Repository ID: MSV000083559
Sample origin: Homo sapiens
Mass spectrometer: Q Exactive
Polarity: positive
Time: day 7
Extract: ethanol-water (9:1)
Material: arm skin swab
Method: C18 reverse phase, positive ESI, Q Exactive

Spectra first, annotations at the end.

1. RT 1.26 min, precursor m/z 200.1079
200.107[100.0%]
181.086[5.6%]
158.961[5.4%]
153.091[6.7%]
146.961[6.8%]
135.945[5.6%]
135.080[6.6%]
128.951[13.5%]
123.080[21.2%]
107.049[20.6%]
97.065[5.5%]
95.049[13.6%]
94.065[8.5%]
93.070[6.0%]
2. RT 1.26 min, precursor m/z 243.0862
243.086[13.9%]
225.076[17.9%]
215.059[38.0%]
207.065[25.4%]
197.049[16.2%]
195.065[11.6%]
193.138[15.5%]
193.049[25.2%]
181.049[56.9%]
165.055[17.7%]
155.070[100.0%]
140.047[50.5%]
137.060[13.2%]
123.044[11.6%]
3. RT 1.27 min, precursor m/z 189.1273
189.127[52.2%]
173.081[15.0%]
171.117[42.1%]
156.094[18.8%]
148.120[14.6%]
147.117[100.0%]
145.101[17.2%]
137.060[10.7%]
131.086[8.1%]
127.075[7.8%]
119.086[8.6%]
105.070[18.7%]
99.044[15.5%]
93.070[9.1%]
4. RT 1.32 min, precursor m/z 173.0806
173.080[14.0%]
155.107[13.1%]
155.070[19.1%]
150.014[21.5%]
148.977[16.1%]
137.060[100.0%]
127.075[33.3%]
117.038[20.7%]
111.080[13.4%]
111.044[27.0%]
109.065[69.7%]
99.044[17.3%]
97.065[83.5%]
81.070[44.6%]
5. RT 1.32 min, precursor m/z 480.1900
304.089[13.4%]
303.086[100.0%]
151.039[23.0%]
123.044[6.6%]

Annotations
1 (200.1079): C13H14NO+; most likely C13H13NO as [M+H]+. No structure assigned. (p = 0.97).
Fragment ions: 93.070 = C7H9+; 94.065 = C6H8N+; 95.049 = C6H7O+; 97.065 = C6H9O+; 107.049 = C7H7O+ (C6H7N lost); 135.080 = C9H11O+ (C4H3N lost); 200.107 = C13H14NO+ (precursor)
2 (243.0862): C11H15O6+; most likely C11H14O6 as [M+H]+. No structure assigned.
Possible structures for C11H14O6 [M+H]+ (probability): 0.48 2,3-dihydroxy-1-(4-hydroxy-3,5-dimethoxyphenyl)propan-1-one, COc1cc(C(=O)C(O)CO)cc(OC)c1O; 0.04 methyl 2-hydroxy-2-(4-hydroxy-3,5-dimethoxyphenyl)acetate, COC(=O)C(O)c1cc(OC)c(O)c(OC)c1; 0.48 something else
Fragment ions: 123.044 = C7H7O2+; 137.060 = C8H9O2+; 140.047 = C7H8O3+•; 155.070 = C8H11O3+ (C3H4O3 lost); 165.055 = C9H9O3+ (C2H6O3 lost); 181.049 = C9H9O4+ (C2H6O2 lost); 193.049 = C10H9O4+ (CH6O2 lost); 195.065 = C10H11O4+ (CH4O2 lost); 207.065 = C11H11O4+ (2 H2O lost); 225.076 = C11H13O5+ (H2O lost); 243.086 = C11H15O6+ (precursor)
3 (189.1273): Composition C13H17O+; not identified further.
Fragment ions: 93.070 = C7H9+ (C6H8O lost); 105.070 = C8H9+ (C5H8O lost); 119.086 = C9H11+ (C4H6O lost); 131.086 = C10H11+ (C3H6O lost); 145.101 = C11H13+ (C2H4O lost); 147.117 = C11H15+ (C2H2O lost); 156.094 = C12H12+•; 171.117 = C13H15+ (H2O lost); 189.127 = C13H17O+ (precursor)
4 (173.0806): Composition C8H13O4+; not identified further. (p = 0.99).
Fragment ions: 81.070 = C6H9+ (C2H4O4 lost); 97.065 = C6H9O+ (C2H4O3 lost); 99.044 = C5H7O2+ (C3H6O2 lost); 109.065 = C7H9O+ (CH2O2 + H2O lost); 111.044 = C6H7O2+ (C2H6O2 lost); 111.080 = C7H11O+ (CH2O3 lost); 127.075 = C7H11O2+ (CH2O2 lost); 137.060 = C8H9O2+ (2 H2O lost); 155.070 = C8H11O3+ (H2O lost); 173.080 = C8H13O4+ (precursor)
5 (480.1900): No annotation.
